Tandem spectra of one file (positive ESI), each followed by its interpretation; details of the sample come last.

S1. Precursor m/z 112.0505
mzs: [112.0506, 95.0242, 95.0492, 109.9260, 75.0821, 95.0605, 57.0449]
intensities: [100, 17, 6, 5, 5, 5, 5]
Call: C4H6N3O+; most likely C4H5N3O as [M+H]+. No structure assigned. Estimated probability 0.99. It comes off at 12.6 min.
Candidates for C4H5N3O [M+H]+, with the chance of each: Cytosine, N=c1ccnc(O)[nH]1 (35%); not listed (65%)
Peaks: 57.0449 = C2H5N2+ (loss of C2HNO); 95.0242 = C4H3N2O+ (loss of NH3); 112.0506 = precursor

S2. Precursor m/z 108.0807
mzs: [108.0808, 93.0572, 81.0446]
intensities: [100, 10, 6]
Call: C7H10N+; most likely C7H9N as [M+H]+. No structure assigned. Estimated probability 0.96. It comes off at 15.1 min.
Candidates for C7H9N [M+H]+, with the chance of each: N-Methylaniline, CNc1ccccc1 (14%); 4-Methylaniline, Cc1ccc(N)cc1 (7%); 2-ethylpyridine, CCc1ccccn1 (6%); 2,4-Lutidine, Cc1ccnc(C)c1 (5%); not listed (68%)
Peaks: 93.0572 = C6H7N+•; 108.0808 = precursor

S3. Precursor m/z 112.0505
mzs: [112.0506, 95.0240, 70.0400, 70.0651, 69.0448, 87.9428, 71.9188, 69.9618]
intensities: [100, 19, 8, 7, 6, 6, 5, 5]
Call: C4H6N3O+; most likely C4H5N3O as [M+H]+. No structure assigned. Estimated probability 1.00. It comes off at 11.9 min.
Candidates for C4H5N3O [M+H]+, with the chance of each: Cytosine, N=c1ccnc(O)[nH]1 (38%); Isocytosine, Nc1nc(=O)cc[nH]1 (11%); not listed (51%)
Peaks: 69.0448 = C3H5N2+ (loss of HNCO); 95.0240 = C4H3N2O+ (loss of NH3); 112.0506 = precursor

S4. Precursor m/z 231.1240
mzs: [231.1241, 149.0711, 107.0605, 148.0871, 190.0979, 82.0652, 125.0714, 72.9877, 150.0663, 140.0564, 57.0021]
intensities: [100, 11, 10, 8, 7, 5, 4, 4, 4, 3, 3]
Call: Ion formula C12H15N4O+; adduct and structure open. Estimated probability 1.00. It comes off at 16.2 min.
Peaks: 82.0652 = C5H8N+ (loss of C7H7N3O); 107.0605 = C6H7N2+ (loss of C6H8N2O); 125.0714 = C6H9N2O+ (loss of C6H6N2); 148.0871 = C8H10N3+ (loss of C4H5NO); 149.0711 = C8H9N2O+ (loss of C4H6N2); 150.0663 = C7H8N3O+ (loss of C5H7N); 190.0979 = C10H12N3O+ (loss of C2H3N); 231.1241 = precursor

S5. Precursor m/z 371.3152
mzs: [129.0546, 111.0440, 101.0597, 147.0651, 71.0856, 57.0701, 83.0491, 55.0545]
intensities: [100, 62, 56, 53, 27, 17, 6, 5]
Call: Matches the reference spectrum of Di(2-ethylhexyl) adipate. Formula C22H42O4, ion [M+H]+, structure CCCCC(CC)COC(=O)CCCCC(=O)OCC(CC)CCCC. (Fatty Acyls). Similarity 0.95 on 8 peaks. It comes off at 12.4 min.
Peaks: 55.0545 = C4H7+; 57.0701 = C4H9+; 71.0856 = C5H11+; 83.0491 = C5H7O+; 101.0597 = C5H9O2+; 111.0440 = C6H7O2+; 129.0546 = C6H9O3+; 147.0651 = C6H11O4+

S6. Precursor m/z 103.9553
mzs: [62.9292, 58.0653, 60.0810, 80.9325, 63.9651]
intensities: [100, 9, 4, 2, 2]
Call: No confident match or formula. It comes off at 11.4 min.

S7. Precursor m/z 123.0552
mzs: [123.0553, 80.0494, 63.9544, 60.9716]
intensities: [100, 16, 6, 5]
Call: C6H7N2O+; most likely C6H6N2O as [M+H]+. No structure assigned. Estimated probability 0.98. It comes off at 11.4 min.
Candidates for C6H6N2O [M+H]+, with the chance of each: Nicotinamide, NC(=O)c1cccnc1 (48%); 4H-pyrrolo[1,2-e][1,2,5]oxadiazine, C1=NOc2cccn2C1 (14%); Isonicotinamide, NC(=O)c1ccncc1 (13%); not listed (25%)
Peaks: 80.0494 = C5H6N+ (loss of HNCO); 123.0553 = precursor

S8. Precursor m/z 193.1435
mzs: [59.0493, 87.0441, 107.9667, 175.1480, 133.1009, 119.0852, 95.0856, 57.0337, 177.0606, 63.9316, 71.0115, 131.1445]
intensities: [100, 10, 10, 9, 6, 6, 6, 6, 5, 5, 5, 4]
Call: C9H21O4+; most likely C9H20O4 as [M+H]+. No structure assigned. Likely class: Organooxygen compounds. Estimated probability 0.93. It comes off at 14.9 min.
Candidates for C9H20O4 [M+H]+, with the chance of each: 2-[2-(2-hydroxypropoxy)propoxy]propan-1-ol, CC(O)COC(C)COC(C)CO (10%); 3-[3-(3-hydroxypropoxy)propoxy]propan-1-ol, OCCCOCCCOCCCO (10%); 1-[2-(2-hydroxypropoxy)propoxy]propan-2-ol, CC(O)COCC(C)OCC(C)O (5%); not listed (75%)
Peaks: 57.0337 = C3H5O+ (loss of C6H16O3); 59.0493 = C3H7O+ (loss of C6H14O3); 87.0441 = C4H7O2+ (loss of C5H14O2); 95.0856 = C7H11+ (loss of C2H10O4)

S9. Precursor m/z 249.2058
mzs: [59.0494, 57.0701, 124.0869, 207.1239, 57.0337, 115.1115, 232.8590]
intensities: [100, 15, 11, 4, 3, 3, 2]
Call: C13H29O4+; most likely C13H28O4 as [M+H]+. No structure assigned. Likely class: Organooxygen compounds. Estimated probability 0.99. It comes off at 12.7 min.
Candidates for C13H28O4 [M+H]+, with the chance of each: Tri(propylene glycol) butyl ether, CCCCOCC(C)OCC(C)OCC(C)O (11%); 2-[2-(2-butoxypropoxy)propoxy]propan-1-ol, CCCCOC(C)COC(C)COC(C)CO (4%); 3-[3-(3-butoxypropoxy)propoxy]propan-1-ol, CCCCOCCCOCCCOCCCO (3%); not listed (82%)
Peaks: 57.0701 = C4H9+ (loss of C9H20O4); 59.0494 = C3H7O+ (loss of C10H22O3)

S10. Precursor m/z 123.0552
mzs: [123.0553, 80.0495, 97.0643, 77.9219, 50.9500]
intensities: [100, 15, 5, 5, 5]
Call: C6H7N2O+; most likely C6H6N2O as [M+H]+. No structure assigned. Estimated probability 0.98. It comes off at 11.0 min.
Candidates for C6H6N2O [M+H]+, with the chance of each: Nicotinamide, NC(=O)c1cccnc1 (48%); Isonicotinamide, NC(=O)c1ccncc1 (15%); 4H-pyrrolo[1,2-e][1,2,5]oxadiazine, C1=NOc2cccn2C1 (9%); not listed (28%)
Peaks: 80.0495 = C5H6N+ (loss of HNCO); 123.0553 = precursor

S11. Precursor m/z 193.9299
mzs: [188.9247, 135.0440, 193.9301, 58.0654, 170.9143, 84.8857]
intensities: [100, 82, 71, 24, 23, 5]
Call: No annotation. It comes off at 11.8 min.

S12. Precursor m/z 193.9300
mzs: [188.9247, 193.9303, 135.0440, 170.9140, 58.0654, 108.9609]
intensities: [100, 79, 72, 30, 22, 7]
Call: No confident match or formula. It comes off at 11.2 min.

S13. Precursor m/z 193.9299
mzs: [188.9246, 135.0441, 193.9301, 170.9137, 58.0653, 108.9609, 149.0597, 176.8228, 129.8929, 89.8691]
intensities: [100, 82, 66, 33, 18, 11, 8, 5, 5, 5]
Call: Unknown. It comes off at 11.0 min.

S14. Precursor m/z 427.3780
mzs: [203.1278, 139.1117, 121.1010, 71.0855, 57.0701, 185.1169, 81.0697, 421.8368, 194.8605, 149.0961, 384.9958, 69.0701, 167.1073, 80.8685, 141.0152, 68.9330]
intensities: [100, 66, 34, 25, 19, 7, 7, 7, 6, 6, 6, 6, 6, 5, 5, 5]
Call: C26H51O4+; most likely C26H50O4 as [M+H]+. No structure assigned. Likely class: Fatty Acyls. Estimated probability 0.98. It comes off at 14.5 min.
Candidates for C26H50O4 [M+H]+, with the chance of each: bis (2ethylhexyl) sebacate, CCCCC(CC)COC(=O)CCCCCCCCC(=O)OCC(CC)CCCC (30%); Dioctyl sebacate, CCCCCCCCOC(=O)CCCCCCCCC(=O)OCCCCCCCC (15%); bis(6-methylheptyl) decanedioate, CC(C)CCCCCOC(=O)CCCCCCCCC(=O)OCCCCCC(C)C (5%); bis(2,2,4-trimethylpentyl) decanedioate, CC(C)CC(C)(C)COC(=O)CCCCCCCCC(=O)OCC(C)(C)CC(C)C (3%); not listed (47%)
Peaks: 57.0701 = C4H9+; 69.0701 = C5H9+; 71.0855 = C5H11+; 81.0697 = C6H9+; 121.1010 = C9H13+; 139.1117 = C9H15O+; 149.0961 = C10H13O+; 167.1073 = C10H15O2+; 185.1169 = C10H17O3+; 203.1278 = C10H19O4+

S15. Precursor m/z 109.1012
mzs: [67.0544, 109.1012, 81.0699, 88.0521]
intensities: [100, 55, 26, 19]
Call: Ion formula C8H13+; adduct and structure open. Estimated probability 0.97. It comes off at 15.8 min.
Peaks: 67.0544 = C5H7+ (loss of C3H6); 81.0699 = C6H9+ (loss of C2H4); 109.1012 = precursor

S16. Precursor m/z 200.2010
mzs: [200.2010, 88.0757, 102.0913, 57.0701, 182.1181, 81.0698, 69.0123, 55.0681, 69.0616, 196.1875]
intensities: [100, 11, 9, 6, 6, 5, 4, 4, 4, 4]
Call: C12H26NO+; most likely C12H25NO as [M+H]+. No structure assigned. Estimated probability 0.98. It comes off at 15.4 min.
Candidates for C12H25NO [M+H]+, with the chance of each: Dodecanamide, CCCCCCCCCCCC(N)=O (49%); not listed (51%)
Peaks: 57.0701 = C4H9+ (loss of C8H17NO); 81.0698 = C6H9+ (loss of C6H17NO); 88.0757 = C4H10NO+ (loss of C8H16); 102.0913 = C5H12NO+ (loss of C7H14); 200.2010 = precursor

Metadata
Organism: Komagataella phaffii
MS platform: Q Exactive HF
Study design: Untargeted HILIC LC-MS/MS metabolomics of the yeast Komagataella phaffii, acquired in positive ion mode on a Q Exactive HF. The dataset holds a single run and supports no comparison between groups.
Method: HILIC BEH Amide, positive mode, Q Exactive HF, ddMS2
Title: Komagataella phaffii metabolites BEH Amide 10mM HCOONH4 17min
Repository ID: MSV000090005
